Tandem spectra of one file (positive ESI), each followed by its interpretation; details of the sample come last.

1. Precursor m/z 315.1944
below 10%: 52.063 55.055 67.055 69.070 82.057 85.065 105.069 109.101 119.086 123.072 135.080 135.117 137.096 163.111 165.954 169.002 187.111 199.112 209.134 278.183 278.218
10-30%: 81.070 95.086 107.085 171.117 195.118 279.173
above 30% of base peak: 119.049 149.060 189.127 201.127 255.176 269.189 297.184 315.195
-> Ion formula probably C20H27O3+. It comes off at 5.0 min.
Peaks:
55.055 C4H7+
67.055 C5H7+
69.070 C5H9+
81.070 C6H9+
85.065 C5H9O+
95.086 C7H11+
105.069 C8H9+
107.085 C8H11+
109.101 C8H13+
119.049 C8H7O+
119.086 C9H11+
135.080 C9H11O+
135.117 C10H15+
137.096 C9H13O+
149.060 C9H9O2+
163.111 C11H15O+
171.117 C13H15+
187.111 C13H15O+
189.127 C13H17O+
195.118 C15H15+
199.112 C14H15O+
201.127 C14H17O+
255.176 C18H23O+ (loss of C2H4O2)
297.184 C20H25O2+ (loss of H2O)
315.195 C20H27O3+ (precursor)

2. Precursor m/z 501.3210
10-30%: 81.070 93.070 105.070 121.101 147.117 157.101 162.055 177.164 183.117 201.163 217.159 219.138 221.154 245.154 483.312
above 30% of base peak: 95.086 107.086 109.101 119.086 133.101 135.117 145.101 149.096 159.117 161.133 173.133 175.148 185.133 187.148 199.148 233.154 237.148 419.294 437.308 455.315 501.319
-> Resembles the [M+H]+ spectrum of ilexgeninA (CC1CCC2(C(=O)O)CCC3(C)C(=CCC4C5(C)CCC(O)C(C)(C(=O)O)C5CCC43C)C2C1(C)O, m/z 503.3367); the precursor differs by -H2. 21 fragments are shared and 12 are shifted. That gives C30H44O6 ([M+H]+). The link is tentative. It comes off at 4.9 min.
Peaks:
81.070 C6H9+
93.070 C7H9+
95.086 C7H11+
105.070 C8H9+
107.086 C8H11+
109.101 C8H13+
119.086 C9H11+
121.101 C9H13+
133.101 C10H13+
135.117 C10H15+
145.101 C11H13+
147.117 C11H15+
157.101 C12H13+
159.117 C12H15+
161.133 C12H17+
173.133 C13H17+
175.148 C13H19+
177.164 C13H21+
183.117 C14H15+
185.133 C14H17+
187.148 C14H19+
199.148 C15H19+
201.163 C15H21+
217.159 C15H21O+
219.138 C14H19O2+
221.154 C14H21O2+
245.154 C16H21O2+
419.294 C29H39O2+ (loss of CH6O4)
483.312 C30H43O5+ (loss of H2O)
501.319 C30H45O6+ (precursor)

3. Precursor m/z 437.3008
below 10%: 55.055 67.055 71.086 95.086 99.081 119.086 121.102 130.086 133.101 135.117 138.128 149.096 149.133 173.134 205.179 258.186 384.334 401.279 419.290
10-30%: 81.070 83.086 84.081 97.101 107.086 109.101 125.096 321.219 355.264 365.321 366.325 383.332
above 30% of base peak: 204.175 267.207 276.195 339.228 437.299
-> Ion formula probably C24H41N2O5+. It comes off at 4.9 min.
Peaks:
55.055 C4H7+
67.055 C5H7+
71.086 C5H11+
81.070 C6H9+
83.086 C6H11+
84.081 C5H10N+
95.086 C7H11+
97.101 C7H13+
99.081 C6H11O+
107.086 C8H11+
109.101 C8H13+
119.086 C9H11+
121.102 C9H13+
125.096 C8H13O+
130.086 C6H12NO2+
133.101 C10H13+
135.117 C10H15+
138.128 C9H16N+
149.096 C10H13O+
149.133 C11H17+
173.134 C13H17+
204.175 C14H22N+
258.186 C17H24NO+
267.207 C15H27N2O2+
276.195 C17H26NO2+
321.219 C18H29N2O3+
339.228 C18H31N2O4+ (loss of C6H10O)
401.279 C24H37N2O3+ (loss of 2 H2O)
419.290 C24H39N2O4+ (loss of H2O)
437.299 C24H41N2O5+ (precursor)

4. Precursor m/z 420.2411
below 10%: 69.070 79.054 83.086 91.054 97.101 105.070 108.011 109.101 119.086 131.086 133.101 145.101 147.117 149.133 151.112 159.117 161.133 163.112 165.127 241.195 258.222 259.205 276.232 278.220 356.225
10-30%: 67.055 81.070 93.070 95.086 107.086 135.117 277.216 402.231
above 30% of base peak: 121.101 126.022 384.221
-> Likely formula C20H37NO6S ([M+H]+, ion C20H38NO6S+). It comes off at 5.0 min.
Peaks:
67.055 C5H7+
69.070 C5H9+
79.054 C6H7+
81.070 C6H9+
91.054 C7H7+
93.070 C7H9+
95.086 C7H11+
97.101 C7H13+
107.086 C8H11+
109.101 C8H13+
119.086 C9H11+
121.101 C9H13+
126.022 C2H8NO3S+
133.101 C10H13+
135.117 C10H15+
147.117 C11H15+
149.133 C11H17+
151.112 C10H15O+
159.117 C12H15+
165.127 C11H17O+
259.205 C18H27O+
276.232 C18H30NO+
277.216 C18H29O2+
356.225 C19H34NO3S+ (loss of CH2O2 + H2O)
384.221 C20H34NO4S+ (loss of 2 H2O)
402.231 C20H36NO5S+ (loss of H2O)

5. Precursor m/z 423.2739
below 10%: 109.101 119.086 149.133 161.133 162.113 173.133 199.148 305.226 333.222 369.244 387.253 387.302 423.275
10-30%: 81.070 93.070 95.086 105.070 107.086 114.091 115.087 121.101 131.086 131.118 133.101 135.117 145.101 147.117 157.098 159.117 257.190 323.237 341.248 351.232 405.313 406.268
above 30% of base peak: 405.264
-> Likely formula C24H38O6 ([M+H]+, ion C24H39O6+). It comes off at 4.8 min.
Peaks:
81.070 C6H9+
93.070 C7H9+
95.086 C7H11+
105.070 C8H9+
107.086 C8H11+
109.101 C8H13+
119.086 C9H11+
121.101 C9H13+
131.086 C10H11+
133.101 C10H13+
135.117 C10H15+
145.101 C11H13+
147.117 C11H15+
149.133 C11H17+
159.117 C12H15+
161.133 C12H17+
173.133 C13H17+
199.148 C15H19+
257.190 C18H25O+
305.226 C23H29+
323.237 C23H31O+
333.222 C24H29O+ (loss of H10O5)
341.248 C23H33O2+ (loss of CH6O4)
351.232 C24H31O2+ (loss of H8O4)
369.244 C24H33O3+ (loss of 3 H2O)
387.253 C24H35O4+ (loss of 2 H2O)
405.264 C24H37O5+ (loss of H2O)
423.275 C24H39O6+ (precursor)

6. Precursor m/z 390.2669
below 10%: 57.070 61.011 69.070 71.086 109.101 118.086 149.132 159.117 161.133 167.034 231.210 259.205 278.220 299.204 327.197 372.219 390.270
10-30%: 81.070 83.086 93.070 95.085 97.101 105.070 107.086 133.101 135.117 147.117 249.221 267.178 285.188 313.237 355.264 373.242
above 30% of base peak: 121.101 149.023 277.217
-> The ion is best explained as C20H40NO4S+. It comes off at 5.0 min.
Peaks:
57.070 C4H9+
61.011 C2H5S+
69.070 C5H9+
71.086 C5H11+
81.070 C6H9+
83.086 C6H11+
93.070 C7H9+
95.085 C7H11+
97.101 C7H13+
105.070 C8H9+
107.086 C8H11+
109.101 C8H13+
118.086 C5H12NO2+
121.101 C9H13+
133.101 C10H13+
135.117 C10H15+
147.117 C11H15+
149.132 C11H17+
159.117 C12H15+
161.133 C12H17+
231.210 C17H27+
249.221 C17H29O+
259.205 C18H27O+
277.217 C18H29O2+
285.188 C16H29O2S+
299.204 C17H31O2S+ (loss of C3H9NO2)
313.237 C18H33O4+ (loss of C2H7NS)
373.242 C20H37O4S+ (loss of NH3)
390.270 C20H40NO4S+ (precursor)

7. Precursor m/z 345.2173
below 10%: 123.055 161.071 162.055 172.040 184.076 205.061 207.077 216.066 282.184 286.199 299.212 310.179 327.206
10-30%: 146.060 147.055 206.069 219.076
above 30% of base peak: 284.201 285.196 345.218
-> Likely formula C20H28N2O3 ([M+H]+, ion C20H29N2O3+). It comes off at 5.1 min.
Peaks:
146.060 C9H8NO+
147.055 C8H7N2O+
161.071 C9H9N2O+
162.055 C9H8NO2+
172.040 C10H6NO2+
205.061 C10H9N2O3+
206.069 C10H10N2O3+•
207.077 C10H11N2O3+
219.076 C11H11N2O3+
284.201 C19H26NO+ (loss of CH3NO2)
285.196 C18H25N2O+ (loss of C2H4O2)
345.218 C20H29N2O3+ (precursor)

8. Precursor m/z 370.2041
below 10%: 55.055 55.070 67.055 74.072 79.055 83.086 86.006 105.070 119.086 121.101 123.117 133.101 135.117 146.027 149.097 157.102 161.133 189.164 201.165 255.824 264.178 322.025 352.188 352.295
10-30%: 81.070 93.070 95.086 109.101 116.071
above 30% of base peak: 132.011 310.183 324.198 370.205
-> Likely formula C19H31NO4S ([M+H]+, ion C19H32NO4S+). Likely class: Carboxylic acids and derivatives. It comes off at 5.0 min.
Peaks:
55.055 C4H7+
67.055 C5H7+
79.055 C6H7+
81.070 C6H9+
83.086 C6H11+
86.006 C3H4NS+
93.070 C7H9+
95.086 C7H11+
105.070 C8H9+
109.101 C8H13+
116.071 C5H10NO2+
119.086 C9H11+
121.101 C9H13+
123.117 C9H15+
132.011 C4H6NO2S+
133.101 C10H13+
135.117 C10H15+
146.027 C5H8NO2S+
149.097 C10H13O+
157.102 C12H13+
161.133 C12H17+
189.164 C14H21+
264.178 C16H26NS+
310.183 C17H28NO2S+ (loss of C2H4O2)
324.198 C18H30NO2S+ (loss of CH2O2)
370.205 C19H32NO4S+ (precursor)

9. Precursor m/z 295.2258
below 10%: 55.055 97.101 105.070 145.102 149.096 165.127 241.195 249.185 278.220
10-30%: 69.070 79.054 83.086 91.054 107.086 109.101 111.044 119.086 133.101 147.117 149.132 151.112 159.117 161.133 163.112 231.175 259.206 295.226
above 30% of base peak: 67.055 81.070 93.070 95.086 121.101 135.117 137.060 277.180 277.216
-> Ion formula C18H31O3+; adduct and structure open. It comes off at 5.0 min.
Peaks:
55.055 C4H7+
67.055 C5H7+
69.070 C5H9+
79.054 C6H7+
81.070 C6H9+
83.086 C6H11+
91.054 C7H7+
93.070 C7H9+
95.086 C7H11+
97.101 C7H13+
105.070 C8H9+
107.086 C8H11+
109.101 C8H13+
111.044 C6H7O2+
119.086 C9H11+
121.101 C9H13+
133.101 C10H13+
135.117 C10H15+
137.060 C8H9O2+
145.102 C11H13+
147.117 C11H15+
149.096 C10H13O+
149.132 C11H17+
151.112 C10H15O+
159.117 C12H15+
161.133 C12H17+
163.112 C11H15O+
165.127 C11H17O+
231.175 C16H23O+ (loss of C2H8O2)
241.195 C18H25+ (loss of 3 H2O)
249.185 C16H25O2+ (loss of C2H6O)
259.206 C18H27O+ (loss of 2 H2O)
277.216 C18H29O2+ (loss of H2O)
295.226 C18H31O3+ (precursor)

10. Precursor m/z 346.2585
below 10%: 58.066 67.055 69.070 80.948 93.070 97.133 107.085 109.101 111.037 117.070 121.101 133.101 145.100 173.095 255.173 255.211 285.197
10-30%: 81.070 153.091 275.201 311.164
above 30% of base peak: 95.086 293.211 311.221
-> Likely formula C18H32O5 ([M+NH4]+, ion C18H36NO5+). It comes off at 5.2 min.
Peaks:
67.055 C5H7+
69.070 C5H9+
81.070 C6H9+
93.070 C7H9+
95.086 C7H11+
107.085 C8H11+
109.101 C8H13+
117.070 C9H9+
121.101 C9H13+
133.101 C10H13+
153.091 C9H13O2+
275.201 C18H27O2+ (loss of H9NO3)
293.211 C18H29O3+ (loss of 2 H2O + NH3)
311.221 C18H31O4+ (loss of H2O + NH3)

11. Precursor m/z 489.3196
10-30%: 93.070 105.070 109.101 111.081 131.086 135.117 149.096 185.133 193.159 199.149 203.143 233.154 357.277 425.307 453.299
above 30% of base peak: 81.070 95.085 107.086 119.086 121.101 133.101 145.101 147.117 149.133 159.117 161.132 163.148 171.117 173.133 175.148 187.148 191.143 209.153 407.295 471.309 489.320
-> Likely formula C29H44O6 ([M+H]+, ion C29H45O6+). It comes off at 4.9 min.
Peaks:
81.070 C6H9+
93.070 C7H9+
95.085 C7H11+
105.070 C8H9+
107.086 C8H11+
109.101 C8H13+
111.081 C7H11O+
119.086 C9H11+
121.101 C9H13+
131.086 C10H11+
133.101 C10H13+
135.117 C10H15+
145.101 C11H13+
147.117 C11H15+
149.096 C10H13O+
149.133 C11H17+
159.117 C12H15+
161.132 C12H17+
163.148 C12H19+
171.117 C13H15+
173.133 C13H17+
175.148 C13H19+
185.133 C14H17+
187.148 C14H19+
191.143 C13H19O+
193.159 C13H21O+
199.149 C15H19+
203.143 C14H19O+
209.153 C13H21O2+
233.154 C15H21O2+
407.295 C28H39O2+ (loss of CH6O4)
425.307 C28H41O3+ (loss of CH2O2 + H2O)
453.299 C29H41O4+ (loss of 2 H2O)
471.309 C29H43O5+ (loss of H2O)
489.320 C29H45O6+ (precursor)
Chance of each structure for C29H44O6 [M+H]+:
CC1(C)CCC2(C(=O)O)CCC3=C(CCC4C3(C)CCC3C4(C)CC(O)C(O)C3(C)C(=O)O)C2C1 0.15
something else 0.85

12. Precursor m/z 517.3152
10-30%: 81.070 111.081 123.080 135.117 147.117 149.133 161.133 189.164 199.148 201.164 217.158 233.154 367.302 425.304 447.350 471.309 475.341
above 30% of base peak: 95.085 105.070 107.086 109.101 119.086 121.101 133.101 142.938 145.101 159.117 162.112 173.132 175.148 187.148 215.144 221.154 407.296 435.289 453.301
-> Likely formula C30H44O7 ([M+H]+, ion C30H45O7+). Likely class: Prenol lipids. It comes off at 5.0 min.
Peaks:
81.070 C6H9+
95.085 C7H11+
105.070 C8H9+
107.086 C8H11+
109.101 C8H13+
111.081 C7H11O+
119.086 C9H11+
121.101 C9H13+
123.080 C8H11O+
133.101 C10H13+
135.117 C10H15+
145.101 C11H13+
147.117 C11H15+
149.133 C11H17+
159.117 C12H15+
161.133 C12H17+
173.132 C13H17+
175.148 C13H19+
187.148 C14H19+
189.164 C14H21+
199.148 C15H19+
201.164 C15H21+
215.144 C15H19O+
217.158 C15H21O+
221.154 C14H21O2+
233.154 C15H21O2+
407.296 C28H39O2+
425.304 C28H41O3+ (loss of C2H4O4)
435.289 C29H39O3+ (loss of CH6O4)
453.301 C29H41O4+ (loss of CH2O2 + H2O)

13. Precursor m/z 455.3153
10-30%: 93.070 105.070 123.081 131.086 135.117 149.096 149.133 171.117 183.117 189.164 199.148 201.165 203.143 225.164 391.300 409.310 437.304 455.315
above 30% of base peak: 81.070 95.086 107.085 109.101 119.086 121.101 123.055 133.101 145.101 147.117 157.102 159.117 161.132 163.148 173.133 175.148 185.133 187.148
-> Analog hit: Asiatic Acid | CC1CCC2(C(=O)O)CCC3(C)C(=CCC4C5(C)CC(O)C(O)C(C)(CO)C5CCC43C)C2C1C | [M+H-H2O]+ | delta -16.0313 | -CH4. (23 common, 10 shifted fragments) Ion formula C29H43O4+. The scaffold is a hypothesis. It comes off at 4.9 min.
Peaks:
81.070 C6H9+
93.070 C7H9+
95.086 C7H11+
105.070 C8H9+
107.085 C8H11+
109.101 C8H13+
119.086 C9H11+
121.101 C9H13+
131.086 C10H11+
133.101 C10H13+
135.117 C10H15+
145.101 C11H13+
147.117 C11H15+
149.133 C11H17+
157.102 C12H13+
159.117 C12H15+
161.132 C12H17+
163.148 C12H19+
171.117 C13H15+
173.133 C13H17+
175.148 C13H19+
183.117 C14H15+
185.133 C14H17+
187.148 C14H19+
189.164 C14H21+
199.148 C15H19+
201.165 C15H21+
203.143 C14H19O+
391.300 C28H39O+ (loss of CH2O2 + H2O)
409.310 C28H41O2+ (loss of CH2O2)
437.304 C29H41O3+ (loss of H2O)
455.315 C29H43O4+ (precursor)

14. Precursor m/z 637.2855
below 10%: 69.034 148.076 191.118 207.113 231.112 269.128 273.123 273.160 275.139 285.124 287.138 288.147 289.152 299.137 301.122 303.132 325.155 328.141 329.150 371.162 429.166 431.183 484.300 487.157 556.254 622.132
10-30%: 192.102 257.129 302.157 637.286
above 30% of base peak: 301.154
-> Not annotated. It comes off at 5.0 min.

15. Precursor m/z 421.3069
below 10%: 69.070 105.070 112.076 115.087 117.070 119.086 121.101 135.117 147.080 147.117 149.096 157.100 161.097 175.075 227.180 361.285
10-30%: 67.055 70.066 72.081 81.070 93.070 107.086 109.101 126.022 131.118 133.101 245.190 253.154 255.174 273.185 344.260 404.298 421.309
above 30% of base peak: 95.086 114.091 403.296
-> Likely formula C24H40N2O4 ([M+H]+, ion C24H41N2O4+). It comes off at 5.2 min.
Peaks:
67.055 C5H7+
69.070 C5H9+
70.066 C4H8N+
72.081 C4H10N+
81.070 C6H9+
93.070 C7H9+
95.086 C7H11+
105.070 C8H9+
107.086 C8H11+
109.101 C8H13+
112.076 C6H10NO+
114.091 C6H12NO+
115.087 C5H11N2O+
117.070 C9H9+
119.086 C9H11+
121.101 C9H13+
131.118 C6H15N2O+
133.101 C10H13+
135.117 C10H15+
147.080 C10H11O+
147.117 C11H15+
149.096 C10H13O+
161.097 C11H13O+
175.075 C11H11O2+
227.180 C17H23+
245.190 C17H25O+
253.154 C13H21N2O3+
273.185 C18H25O2+
344.260 C22H34NO2+ (loss of C2H7NO2)
361.285 C22H37N2O2+ (loss of C2H4O2)
403.296 C24H39N2O3+ (loss of H2O)
421.309 C24H41N2O4+ (precursor)

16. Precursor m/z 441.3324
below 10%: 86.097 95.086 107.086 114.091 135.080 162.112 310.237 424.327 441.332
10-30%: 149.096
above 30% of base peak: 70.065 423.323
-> Formula C24H44N2O5 ([M+H]+), rings plus double bonds: 4. No structure assigned. It comes off at 5.1 min.
Peaks:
70.065 C4H8N+
107.086 C8H11+
114.091 C6H12NO+
135.080 C9H11O+
149.096 C10H13O+
162.112 C7H16NO3+
423.323 C24H43N2O4+ (loss of H2O)
441.332 C24H45N2O5+ (precursor)

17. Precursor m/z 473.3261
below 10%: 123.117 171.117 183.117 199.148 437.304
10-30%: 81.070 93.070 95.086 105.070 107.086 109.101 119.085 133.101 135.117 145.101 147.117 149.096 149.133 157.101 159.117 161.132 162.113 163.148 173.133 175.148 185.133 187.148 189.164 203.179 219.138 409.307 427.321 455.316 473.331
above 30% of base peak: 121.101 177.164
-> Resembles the [M+H]+ spectrum of Platanic acid (CC(=O)C1CCC2(C(=O)O)CCC3(C)C(CCC4C5(C)CCC(O)C(C)(C)C5CCC43C)C12, m/z 459.3469); the precursor differs by +O -H2. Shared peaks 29, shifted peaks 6. So [M+H]+ of C29H44O5. Treat the relationship as a lead only. It comes off at 5.2 min.
Peaks:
81.070 C6H9+
93.070 C7H9+
95.086 C7H11+
105.070 C8H9+
107.086 C8H11+
109.101 C8H13+
119.085 C9H11+
121.101 C9H13+
123.117 C9H15+
133.101 C10H13+
135.117 C10H15+
145.101 C11H13+
147.117 C11H15+
149.096 C10H13O+
149.133 C11H17+
159.117 C12H15+
161.132 C12H17+
163.148 C12H19+
171.117 C13H15+
173.133 C13H17+
175.148 C13H19+
177.164 C13H21+
185.133 C14H17+
187.148 C14H19+
189.164 C14H21+
203.179 C15H23+
219.138 C14H19O2+
427.321 C28H43O3+ (loss of CH2O2)
437.304 C29H41O3+ (loss of 2 H2O)
455.316 C29H43O4+ (loss of H2O)
473.331 C29H45O5+ (precursor)

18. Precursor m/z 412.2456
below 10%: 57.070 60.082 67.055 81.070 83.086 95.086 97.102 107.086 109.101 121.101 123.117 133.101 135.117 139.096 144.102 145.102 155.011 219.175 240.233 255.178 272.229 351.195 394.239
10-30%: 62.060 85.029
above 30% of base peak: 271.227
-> Level 3: LPE 13:0 | C18H38NO7P | [M+H]+. It comes off at 5.2 min.
Peaks:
57.070 C4H9+
62.060 C2H8NO+
81.070 C6H9+
85.029 C4H5O2+
95.086 C7H11+
109.101 C8H13+
240.233 C15H30NO+
271.227 C16H31O3+
